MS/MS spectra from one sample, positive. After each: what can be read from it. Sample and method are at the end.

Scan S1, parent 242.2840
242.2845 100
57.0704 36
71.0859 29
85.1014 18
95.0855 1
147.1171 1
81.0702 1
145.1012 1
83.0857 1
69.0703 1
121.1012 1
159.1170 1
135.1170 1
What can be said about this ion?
Ion formula C16H36N+; adduct and structure open. Likely class: Organonitrogen compounds. (p = 1.00). It comes off at 5.4 min.
Fragment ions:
242.2845: precursor
85.1014: C6H13+
71.0859: C5H11+
57.0704: C4H9+

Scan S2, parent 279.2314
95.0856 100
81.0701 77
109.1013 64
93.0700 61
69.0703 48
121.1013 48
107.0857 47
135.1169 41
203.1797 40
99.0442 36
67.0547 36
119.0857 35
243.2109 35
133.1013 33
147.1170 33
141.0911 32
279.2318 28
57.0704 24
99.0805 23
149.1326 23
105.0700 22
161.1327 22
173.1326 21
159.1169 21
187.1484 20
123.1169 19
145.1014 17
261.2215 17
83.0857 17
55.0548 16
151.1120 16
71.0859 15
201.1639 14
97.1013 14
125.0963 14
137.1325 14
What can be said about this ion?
Ion formula C18H31O2+; adduct and structure open. Likely class: Fatty Acyls. (p = 1.00). It comes off at 5.0 min.
Fragment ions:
279.2318: precursor
261.2215: C18H29O+ (loss of H2O)
243.2109: C18H27+ (loss of 2 H2O)
203.1797: C15H23+ (loss of C3H8O2)
201.1639: C15H21+ (loss of C3H10O2)
161.1327: C12H17+
151.1120: C10H15O+
149.1326: C11H17+
147.1170: C11H15+
145.1014: C11H13+
141.0911: C8H13O2+
137.1325: C10H17+
123.1169: C9H15+
119.0857: C9H11+
109.1013: C8H13+
107.0857: C8H11+
105.0700: C8H9+
99.0805: C6H11O+
99.0442: C5H7O2+
97.1013: C7H13+
95.0856: C7H11+
93.0700: C7H9+
83.0857: C6H11+
81.0701: C6H9+
71.0859: C5H11+
69.0703: C5H9+
67.0547: C5H7+
57.0704: C4H9+
55.0548: C4H7+

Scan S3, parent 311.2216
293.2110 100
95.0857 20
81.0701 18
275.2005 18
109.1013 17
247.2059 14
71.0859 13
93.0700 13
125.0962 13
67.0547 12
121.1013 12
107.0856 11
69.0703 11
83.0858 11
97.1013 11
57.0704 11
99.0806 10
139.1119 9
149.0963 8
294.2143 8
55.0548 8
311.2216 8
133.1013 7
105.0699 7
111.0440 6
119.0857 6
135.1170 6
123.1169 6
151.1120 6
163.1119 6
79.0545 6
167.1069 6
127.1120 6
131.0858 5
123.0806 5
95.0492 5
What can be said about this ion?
Ion formula C18H31O4+; adduct and structure open. (p = 1.00). It comes off at 5.1 min.
Fragment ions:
311.2216: precursor
293.2110: C18H29O3+ (loss of H2O)
275.2005: C18H27O2+ (loss of 2 H2O)
247.2059: C17H27O+ (loss of CH2O2 + H2O)
167.1069: C10H15O2+
163.1119: C11H15O+
151.1120: C10H15O+
149.0963: C10H13O+
139.1119: C9H15O+
131.0858: C10H11+
127.1120: C8H15O+
123.1169: C9H15+
123.0806: C8H11O+
119.0857: C9H11+
111.0440: C6H7O2+
109.1013: C8H13+
107.0856: C8H11+
105.0699: C8H9+
99.0806: C6H11O+
97.1013: C7H13+
95.0857: C7H11+
95.0492: C6H7O+
93.0700: C7H9+
83.0858: C6H11+
81.0701: C6H9+
79.0545: C6H7+
71.0859: C5H11+
69.0703: C5H9+
67.0547: C5H7+
57.0704: C4H9+
55.0548: C4H7+

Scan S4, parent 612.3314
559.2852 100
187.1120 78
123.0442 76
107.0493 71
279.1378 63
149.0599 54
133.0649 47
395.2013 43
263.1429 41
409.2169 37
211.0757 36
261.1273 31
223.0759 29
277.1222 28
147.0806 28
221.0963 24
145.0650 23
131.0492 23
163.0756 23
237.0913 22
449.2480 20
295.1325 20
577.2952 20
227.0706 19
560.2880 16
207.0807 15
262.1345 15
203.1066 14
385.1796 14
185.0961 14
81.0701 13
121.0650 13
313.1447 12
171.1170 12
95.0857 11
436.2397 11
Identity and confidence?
Likely formula C38H42O6 ([M+NH4]+, ion C38H46NO6+). (p = 0.96). It comes off at 5.1 min.
Fragment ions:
577.2952: C38H41O5+ (loss of H2O + NH3)
559.2852: C38H39O4+ (loss of 2 H2O + NH3)
449.2480: C32H33O2+
436.2397: C31H32O2+•
409.2169: C29H29O2+
395.2013: C28H27O2+
385.1796: C26H25O3+
313.1447: C19H21O4+
295.1325: C19H19O3+
279.1378: C19H19O2+
277.1222: C19H17O2+
263.1429: C19H19O+
262.1345: C19H18O+•
261.1273: C19H17O+
237.0913: C16H13O2+
227.0706: C14H11O3+
223.0759: C15H11O2+
221.0963: C16H13O+
211.0757: C14H11O2+
207.0807: C15H11O+
203.1066: C13H15O2+
187.1120: C13H15O+
185.0961: C13H13O+
171.1170: C13H15+
163.0756: C10H11O2+
149.0599: C9H9O2+
147.0806: C10H11O+
145.0650: C10H9O+
133.0649: C9H9O+
131.0492: C9H7O+
123.0442: C7H7O2+
121.0650: C8H9O+
107.0493: C7H7O+
95.0857: C7H11+
81.0701: C6H9+

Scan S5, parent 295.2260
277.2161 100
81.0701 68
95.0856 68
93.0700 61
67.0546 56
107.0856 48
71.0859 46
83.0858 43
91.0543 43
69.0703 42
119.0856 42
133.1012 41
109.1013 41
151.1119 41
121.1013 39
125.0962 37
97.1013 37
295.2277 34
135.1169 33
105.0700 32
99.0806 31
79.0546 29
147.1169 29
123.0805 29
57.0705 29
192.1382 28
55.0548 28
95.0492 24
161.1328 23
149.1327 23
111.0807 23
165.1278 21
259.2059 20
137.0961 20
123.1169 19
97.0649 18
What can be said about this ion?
Ion formula C18H31O3+; adduct and structure open. (p = 1.00). It comes off at 4.9 min.
Fragment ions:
295.2277: precursor
277.2161: C18H29O2+ (loss of H2O)
259.2059: C18H27O+ (loss of 2 H2O)
165.1278: C11H17O+
161.1328: C12H17+
151.1119: C10H15O+
149.1327: C11H17+
147.1169: C11H15+
137.0961: C9H13O+
123.1169: C9H15+
123.0805: C8H11O+
119.0856: C9H11+
111.0807: C7H11O+
109.1013: C8H13+
107.0856: C8H11+
105.0700: C8H9+
99.0806: C6H11O+
97.1013: C7H13+
97.0649: C6H9O+
95.0856: C7H11+
95.0492: C6H7O+
93.0700: C7H9+
91.0543: C7H7+
83.0858: C6H11+
81.0701: C6H9+
79.0546: C6H7+
71.0859: C5H11+
69.0703: C5H9+
67.0546: C5H7+
57.0705: C4H9+
55.0548: C4H7+

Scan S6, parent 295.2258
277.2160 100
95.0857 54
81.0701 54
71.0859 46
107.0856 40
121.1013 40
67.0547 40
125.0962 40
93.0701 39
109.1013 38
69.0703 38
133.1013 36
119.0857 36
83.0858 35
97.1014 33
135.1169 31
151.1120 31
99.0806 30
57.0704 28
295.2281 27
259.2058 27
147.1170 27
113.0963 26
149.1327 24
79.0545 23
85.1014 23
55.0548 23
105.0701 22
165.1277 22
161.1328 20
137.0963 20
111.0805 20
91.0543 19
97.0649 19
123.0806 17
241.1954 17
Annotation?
Ion formula C18H31O3+; adduct and structure open. (p = 1.00). It comes off at 5.2 min.
Fragment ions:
295.2281: precursor
277.2160: C18H29O2+ (loss of H2O)
259.2058: C18H27O+ (loss of 2 H2O)
241.1954: C18H25+ (loss of 3 H2O)
165.1277: C11H17O+
161.1328: C12H17+
151.1120: C10H15O+
149.1327: C11H17+
147.1170: C11H15+
137.0963: C9H13O+
123.0806: C8H11O+
119.0857: C9H11+
113.0963: C7H13O+
111.0805: C7H11O+
109.1013: C8H13+
107.0856: C8H11+
105.0701: C8H9+
99.0806: C6H11O+
97.1014: C7H13+
97.0649: C6H9O+
95.0857: C7H11+
93.0701: C7H9+
91.0543: C7H7+
85.1014: C6H13+
83.0858: C6H11+
81.0701: C6H9+
79.0545: C6H7+
71.0859: C5H11+
69.0703: C5H9+
67.0547: C5H7+
57.0704: C4H9+
55.0548: C4H7+

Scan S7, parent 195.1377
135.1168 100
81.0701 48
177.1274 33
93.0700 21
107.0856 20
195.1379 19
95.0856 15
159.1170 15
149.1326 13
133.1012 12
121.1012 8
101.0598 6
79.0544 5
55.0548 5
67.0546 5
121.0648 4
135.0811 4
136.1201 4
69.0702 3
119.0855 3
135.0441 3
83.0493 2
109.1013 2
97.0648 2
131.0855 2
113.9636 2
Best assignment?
Ion formula C12H19O2+; adduct and structure open. Likely class: Lactones. (p = 1.00). It comes off at 5.4 min.
Fragment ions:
195.1379: precursor
177.1274: C12H17O+ (loss of H2O)
159.1170: C12H15+ (loss of 2 H2O)
149.1326: C11H17+ (loss of CH2O2)
135.0811: C9H11O+ (loss of C3H8O)
121.0648: C8H9O+ (loss of C4H10O)
107.0856: C8H11+ (loss of C4H8O2)
101.0598: C5H9O2+ (loss of C7H10)
95.0856: C7H11+
93.0700: C7H9+
81.0701: C6H9+
79.0544: C6H7+
67.0546: C5H7+
55.0548: C4H7+

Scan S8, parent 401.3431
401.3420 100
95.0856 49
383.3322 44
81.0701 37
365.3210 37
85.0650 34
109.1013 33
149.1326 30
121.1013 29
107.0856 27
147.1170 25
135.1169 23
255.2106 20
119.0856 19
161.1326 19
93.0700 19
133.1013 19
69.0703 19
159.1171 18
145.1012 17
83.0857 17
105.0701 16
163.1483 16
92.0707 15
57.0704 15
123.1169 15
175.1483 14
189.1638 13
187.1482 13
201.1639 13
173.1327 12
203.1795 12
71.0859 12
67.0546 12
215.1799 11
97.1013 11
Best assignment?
Ion formula C27H45O2+; adduct and structure open. Likely class: Steroids and steroid derivatives. (p = 0.98). It comes off at 5.3 min.
Chance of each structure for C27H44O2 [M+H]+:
CC(CCC1OC1(C)C)C1CCC2C3CCC4CC(=O)CCC4(C)C3CCC12C (8%)
Calcidiol, C=C1CCC(O)CC1=CC=C1CCCC2(C)C1CCC2C(C)CCCC(C)(C)O (8%)
cholesta-5,7-dien-3beta,25-diol, CC(CCCC(C)(C)O)C1CCC2C3=CC=C4CC(O)CCC4(C)C3CCC21C (3%)
something else (81%)
Fragment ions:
401.3420: precursor
383.3322: C27H43O+ (loss of H2O)
365.3210: C27H41+ (loss of 2 H2O)
255.2106: C19H27+
215.1799: C16H23+
203.1795: C15H23+
201.1639: C15H21+
189.1638: C14H21+
187.1482: C14H19+
175.1483: C13H19+
173.1327: C13H17+
163.1483: C12H19+
161.1326: C12H17+
159.1171: C12H15+
149.1326: C11H17+
147.1170: C11H15+
145.1012: C11H13+
123.1169: C9H15+
119.0856: C9H11+
109.1013: C8H13+
107.0856: C8H11+
105.0701: C8H9+
97.1013: C7H13+
95.0856: C7H11+
93.0700: C7H9+
85.0650: C5H9O+
83.0857: C6H11+
81.0701: C6H9+
71.0859: C5H11+
69.0703: C5H9+
67.0546: C5H7+
57.0704: C4H9+

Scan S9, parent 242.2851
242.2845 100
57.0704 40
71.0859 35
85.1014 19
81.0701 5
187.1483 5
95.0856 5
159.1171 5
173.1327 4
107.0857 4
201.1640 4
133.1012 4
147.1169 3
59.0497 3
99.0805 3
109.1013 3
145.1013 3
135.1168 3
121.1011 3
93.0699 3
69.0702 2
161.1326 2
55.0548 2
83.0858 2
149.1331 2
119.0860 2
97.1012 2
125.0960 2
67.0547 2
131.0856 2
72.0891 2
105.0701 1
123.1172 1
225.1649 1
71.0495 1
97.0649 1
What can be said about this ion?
Ion formula C16H36N+; adduct and structure open. Likely class: Organonitrogen compounds. (p = 1.00). It comes off at 5.0 min.
Fragment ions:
242.2845: precursor
97.1012: C7H13+
85.1014: C6H13+
83.0858: C6H11+
71.0859: C5H11+
69.0702: C5H9+
57.0704: C4H9+
55.0548: C4H7+

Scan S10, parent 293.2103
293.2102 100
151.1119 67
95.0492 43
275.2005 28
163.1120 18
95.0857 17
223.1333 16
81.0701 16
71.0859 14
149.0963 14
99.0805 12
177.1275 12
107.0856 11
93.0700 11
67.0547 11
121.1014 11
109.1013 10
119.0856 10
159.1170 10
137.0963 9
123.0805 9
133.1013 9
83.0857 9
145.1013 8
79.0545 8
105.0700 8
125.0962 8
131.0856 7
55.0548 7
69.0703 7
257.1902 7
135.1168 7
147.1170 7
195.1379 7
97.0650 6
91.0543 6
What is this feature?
Ion formula C18H29O3+; adduct and structure open. (p = 1.00). It comes off at 5.0 min.
Fragment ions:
293.2102: precursor
275.2005: C18H27O2+ (loss of H2O)
257.1902: C18H25O+ (loss of 2 H2O)
223.1333: C13H19O3+ (loss of C5H10)
195.1379: C12H19O2+ (loss of C6H10O)
177.1275: C12H17O+
163.1120: C11H15O+
159.1170: C12H15+
151.1119: C10H15O+
149.0963: C10H13O+
147.1170: C11H15+
145.1013: C11H13+
137.0963: C9H13O+
131.0856: C10H11+
123.0805: C8H11O+
119.0856: C9H11+
109.1013: C8H13+
107.0856: C8H11+
105.0700: C8H9+
99.0805: C6H11O+
97.0650: C6H9O+
95.0857: C7H11+
95.0492: C6H7O+
93.0700: C7H9+
91.0543: C7H7+
83.0857: C6H11+
81.0701: C6H9+
79.0545: C6H7+
71.0859: C5H11+
69.0703: C5H9+
67.0547: C5H7+
55.0548: C4H7+

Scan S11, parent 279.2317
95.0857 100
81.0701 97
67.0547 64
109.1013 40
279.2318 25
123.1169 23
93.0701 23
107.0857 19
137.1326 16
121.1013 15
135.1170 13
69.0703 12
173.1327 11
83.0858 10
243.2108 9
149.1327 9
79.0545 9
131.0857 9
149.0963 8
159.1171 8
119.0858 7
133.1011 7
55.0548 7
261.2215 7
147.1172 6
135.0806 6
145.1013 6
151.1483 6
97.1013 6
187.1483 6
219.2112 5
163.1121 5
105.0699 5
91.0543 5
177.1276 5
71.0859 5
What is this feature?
Ion formula C18H31O2+; adduct and structure open. Likely class: Fatty Acyls. (p = 1.00). It comes off at 5.2 min.
Fragment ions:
279.2318: precursor
261.2215: C18H29O+ (loss of H2O)
243.2108: C18H27+ (loss of 2 H2O)
219.2112: C16H27+ (loss of C2H4O2)
177.1276: C12H17O+
163.1121: C11H15O+
151.1483: C11H19+
149.1327: C11H17+
149.0963: C10H13O+
147.1172: C11H15+
145.1013: C11H13+
137.1326: C10H17+
135.0806: C9H11O+
131.0857: C10H11+
123.1169: C9H15+
119.0858: C9H11+
109.1013: C8H13+
107.0857: C8H11+
105.0699: C8H9+
97.1013: C7H13+
95.0857: C7H11+
93.0701: C7H9+
91.0543: C7H7+
83.0858: C6H11+
81.0701: C6H9+
79.0545: C6H7+
71.0859: C5H11+
69.0703: C5H9+
67.0547: C5H7+
55.0548: C4H7+

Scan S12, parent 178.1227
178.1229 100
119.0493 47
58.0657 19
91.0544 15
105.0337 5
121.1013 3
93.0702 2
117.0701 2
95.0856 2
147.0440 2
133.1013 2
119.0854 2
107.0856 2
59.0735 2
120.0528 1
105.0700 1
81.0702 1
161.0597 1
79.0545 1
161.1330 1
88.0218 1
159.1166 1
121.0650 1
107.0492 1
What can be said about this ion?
Ion formula C11H16NO+; adduct and structure open. (p = 1.00). It comes off at 5.1 min.
Chance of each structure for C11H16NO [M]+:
(2-formylphenyl)methyl-trimethylazanium, C[N+](C)(C)Cc1ccccc1C=O (16%)
trimethyl(phenacyl)azanium, C[N+](C)(C)CC(=O)c1ccccc1 (9%)
(3-formylphenyl)methyl-trimethylazanium, C[N+](C)(C)Cc1cccc(C=O)c1 (6%)
something else (69%)
Fragment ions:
178.1229: precursor
119.0493: C8H7O+ (loss of C3H9N)
117.0701: C9H9+ (loss of C2H7NO)
105.0337: C7H5O+ (loss of C4H11N)
95.0856: C7H11+ (loss of C4H5NO)
93.0702: C7H9+ (loss of C4H7NO)
91.0544: C7H7+ (loss of C4H9NO)
58.0657: C3H8N+

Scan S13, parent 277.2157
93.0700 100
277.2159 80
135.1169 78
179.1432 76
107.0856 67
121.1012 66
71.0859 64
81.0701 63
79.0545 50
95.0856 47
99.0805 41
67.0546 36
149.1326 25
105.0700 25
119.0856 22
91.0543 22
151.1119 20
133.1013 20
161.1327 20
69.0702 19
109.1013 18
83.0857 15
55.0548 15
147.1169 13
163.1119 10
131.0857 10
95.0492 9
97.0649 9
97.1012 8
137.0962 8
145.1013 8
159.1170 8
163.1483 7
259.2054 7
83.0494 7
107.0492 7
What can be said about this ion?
Ion formula C18H29O2+; adduct and structure open. (p = 1.00). It comes off at 5.2 min.
Fragment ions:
277.2159: precursor
259.2054: C18H27O+ (loss of H2O)
179.1432: C12H19O+ (loss of C6H10O)
163.1483: C12H19+
163.1119: C11H15O+
161.1327: C12H17+
159.1170: C12H15+
151.1119: C10H15O+
149.1326: C11H17+
147.1169: C11H15+
145.1013: C11H13+
137.0962: C9H13O+
131.0857: C10H11+
119.0856: C9H11+
109.1013: C8H13+
107.0856: C8H11+
107.0492: C7H7O+
105.0700: C8H9+
99.0805: C6H11O+
97.1012: C7H13+
97.0649: C6H9O+
95.0856: C7H11+
95.0492: C6H7O+
93.0700: C7H9+
91.0543: C7H7+
83.0857: C6H11+
83.0494: C5H7O+
81.0701: C6H9+
79.0545: C6H7+
71.0859: C5H11+
69.0702: C5H9+
67.0546: C5H7+
55.0548: C4H7+

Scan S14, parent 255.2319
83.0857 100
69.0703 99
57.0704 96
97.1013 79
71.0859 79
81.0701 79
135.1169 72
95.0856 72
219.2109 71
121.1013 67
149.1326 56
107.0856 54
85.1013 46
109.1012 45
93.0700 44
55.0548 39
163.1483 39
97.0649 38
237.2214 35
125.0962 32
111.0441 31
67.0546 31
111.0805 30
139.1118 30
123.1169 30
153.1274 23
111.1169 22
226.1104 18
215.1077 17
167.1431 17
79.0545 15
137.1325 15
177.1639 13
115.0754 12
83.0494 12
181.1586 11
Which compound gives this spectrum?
Ion formula C16H31O2+; adduct and structure open. Likely class: Fatty Acyls. (p = 1.00). It comes off at 5.3 min.
Fragment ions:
237.2214: C16H29O+ (loss of H2O)
219.2109: C16H27+ (loss of 2 H2O)
181.1586: C12H21O+ (loss of C4H10O)
177.1639: C13H21+ (loss of C3H10O2)
167.1431: C11H19O+ (loss of C5H12O)
153.1274: C10H17O+
139.1118: C9H15O+
137.1325: C10H17+
123.1169: C9H15+
115.0754: C6H11O2+
111.1169: C8H15+
111.0805: C7H11O+
109.1012: C8H13+
107.0856: C8H11+
97.1013: C7H13+
97.0649: C6H9O+
95.0856: C7H11+
93.0700: C7H9+
85.1013: C6H13+
83.0857: C6H11+
83.0494: C5H7O+
81.0701: C6H9+
79.0545: C6H7+
71.0859: C5H11+
69.0703: C5H9+
67.0546: C5H7+
57.0704: C4H9+
55.0548: C4H7+

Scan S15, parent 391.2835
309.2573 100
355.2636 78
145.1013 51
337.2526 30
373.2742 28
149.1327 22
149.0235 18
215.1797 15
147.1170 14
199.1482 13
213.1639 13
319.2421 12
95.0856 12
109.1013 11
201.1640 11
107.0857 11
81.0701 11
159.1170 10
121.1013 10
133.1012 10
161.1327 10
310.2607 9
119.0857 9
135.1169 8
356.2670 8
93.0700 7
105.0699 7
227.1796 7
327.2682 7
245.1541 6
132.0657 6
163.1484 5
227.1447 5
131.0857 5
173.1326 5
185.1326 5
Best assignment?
C24H38O4, seen as [M+H]+. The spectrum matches 12-Ketolithocholic acid, CC(CCC(=O)O)C1CCC2C3CCC4CC(O)CCC4(C)C3CC(=O)C12C (MSI level 2). Compound class: Steroids and steroid derivatives. It comes off at 5.0 min.
Fragment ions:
373.2742: C24H37O3+ (loss of H2O)
355.2636: C24H35O2+ (loss of 2 H2O)
337.2526: C24H33O+ (loss of 3 H2O)
327.2682: C23H35O+ (loss of CH2O2 + H2O)
319.2421: C24H31+ (loss of H8O4)
309.2573: C23H33+ (loss of CH6O4)
245.1541: C16H21O2+
227.1796: C17H23+
215.1797: C16H23+
213.1639: C16H21+
201.1640: C15H21+
199.1482: C15H19+
185.1326: C14H17+
173.1326: C13H17+
163.1484: C12H19+
161.1327: C12H17+
159.1170: C12H15+
149.1327: C11H17+
147.1170: C11H15+
145.1013: C11H13+
131.0857: C10H11+
119.0857: C9H11+
109.1013: C8H13+
107.0857: C8H11+
105.0699: C8H9+
95.0856: C7H11+
93.0700: C7H9+
81.0701: C6H9+

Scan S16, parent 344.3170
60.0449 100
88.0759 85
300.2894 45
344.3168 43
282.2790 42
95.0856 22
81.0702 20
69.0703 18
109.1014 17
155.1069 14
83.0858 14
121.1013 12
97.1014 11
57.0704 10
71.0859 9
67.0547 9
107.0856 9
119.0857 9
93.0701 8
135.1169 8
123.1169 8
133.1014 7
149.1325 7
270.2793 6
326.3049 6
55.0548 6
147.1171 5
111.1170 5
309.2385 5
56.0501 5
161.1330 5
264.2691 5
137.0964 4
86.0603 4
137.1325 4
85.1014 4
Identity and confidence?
Likely formula C20H41NO3 ([M+H]+, ion C20H42NO3+). (p = 0.70). It comes off at 5.2 min.
Fragment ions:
344.3168: precursor
326.3049: C20H40NO2+ (loss of H2O)
300.2894: C18H38NO2+ (loss of C2H4O)
282.2790: C18H36NO+ (loss of C2H6O2)
270.2793: C17H36NO+ (loss of C3H6O2)
264.2691: C18H34N+ (loss of C2H8O3)
161.1330: C12H17+
155.1069: C9H15O2+
149.1325: C11H17+
147.1171: C11H15+
137.0964: C9H13O+
123.1169: C9H15+
119.0857: C9H11+
111.1170: C8H15+
109.1014: C8H13+
107.0856: C8H11+
97.1014: C7H13+
95.0856: C7H11+
93.0701: C7H9+
88.0759: C4H10NO+
83.0858: C6H11+
81.0702: C6H9+
71.0859: C5H11+
69.0703: C5H9+
67.0547: C5H7+
60.0449: C2H6NO+
57.0704: C4H9+
56.0501: C3H6N+
55.0548: C4H7+

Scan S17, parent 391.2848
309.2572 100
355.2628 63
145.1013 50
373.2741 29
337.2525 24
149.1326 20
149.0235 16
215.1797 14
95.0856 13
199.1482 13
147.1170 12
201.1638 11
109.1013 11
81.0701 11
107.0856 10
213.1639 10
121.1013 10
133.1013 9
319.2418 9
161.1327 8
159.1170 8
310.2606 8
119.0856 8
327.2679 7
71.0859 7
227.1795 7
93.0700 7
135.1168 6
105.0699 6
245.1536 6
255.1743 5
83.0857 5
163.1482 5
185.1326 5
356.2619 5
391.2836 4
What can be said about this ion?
[M+H]+, C24H38O4, CC(CCC(=O)O)C1CCC2C3CCC4CC(O)CCC4(C)C3CC(=O)C12C, 12-Ketolithocholic acid [level 2]. It comes off at 5.3 min.
Fragment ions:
391.2836: precursor
373.2741: C24H37O3+ (loss of H2O)
355.2628: C24H35O2+ (loss of 2 H2O)
337.2525: C24H33O+ (loss of 3 H2O)
327.2679: C23H35O+ (loss of CH2O2 + H2O)
319.2418: C24H31+ (loss of H8O4)
309.2572: C23H33+ (loss of CH6O4)
245.1536: C16H21O2+
227.1795: C17H23+
215.1797: C16H23+
213.1639: C16H21+
201.1638: C15H21+
199.1482: C15H19+
185.1326: C14H17+
163.1482: C12H19+
161.1327: C12H17+
159.1170: C12H15+
149.1326: C11H17+
147.1170: C11H15+
145.1013: C11H13+
119.0856: C9H11+
109.1013: C8H13+
107.0856: C8H11+
105.0699: C8H9+
95.0856: C7H11+
93.0700: C7H9+
83.0857: C6H11+
81.0701: C6H9+

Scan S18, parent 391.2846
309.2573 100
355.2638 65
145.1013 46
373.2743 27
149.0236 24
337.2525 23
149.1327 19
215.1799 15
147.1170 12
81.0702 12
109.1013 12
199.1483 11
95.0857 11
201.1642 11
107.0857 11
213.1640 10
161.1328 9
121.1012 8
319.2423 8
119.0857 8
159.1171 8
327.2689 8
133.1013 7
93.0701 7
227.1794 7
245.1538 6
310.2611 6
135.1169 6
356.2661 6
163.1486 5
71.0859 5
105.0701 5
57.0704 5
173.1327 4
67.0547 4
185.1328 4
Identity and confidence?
12-Ketolithocholic acid, C24H38O4, [M+H]+, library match (level 2). SMILES CC(CCC(=O)O)C1CCC2C3CCC4CC(O)CCC4(C)C3CC(=O)C12C. It comes off at 5.2 min.
Fragment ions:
373.2743: C24H37O3+ (loss of H2O)
355.2638: C24H35O2+ (loss of 2 H2O)
337.2525: C24H33O+ (loss of 3 H2O)
327.2689: C23H35O+ (loss of CH2O2 + H2O)
319.2423: C24H31+ (loss of H8O4)
309.2573: C23H33+ (loss of CH6O4)
245.1538: C16H21O2+
227.1794: C17H23+
215.1799: C16H23+
213.1640: C16H21+
201.1642: C15H21+
199.1483: C15H19+
185.1328: C14H17+
173.1327: C13H17+
163.1486: C12H19+
161.1328: C12H17+
159.1171: C12H15+
149.1327: C11H17+
147.1170: C11H15+
145.1013: C11H13+
119.0857: C9H11+
109.1013: C8H13+
107.0857: C8H11+
105.0701: C8H9+
95.0857: C7H11+
93.0701: C7H9+
81.0702: C6H9+
67.0547: C5H7+

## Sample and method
Sample origin: Homo sapiens
Instrument: Q Exactive
Sample metadata: clinical group: healthy; material: feces; extract: ethanol-water (9:1); method: C18 positive ESI, Q Exactive
Study: Amerindians UrbanizationGradient
Tags: feces, urine, skin, urban
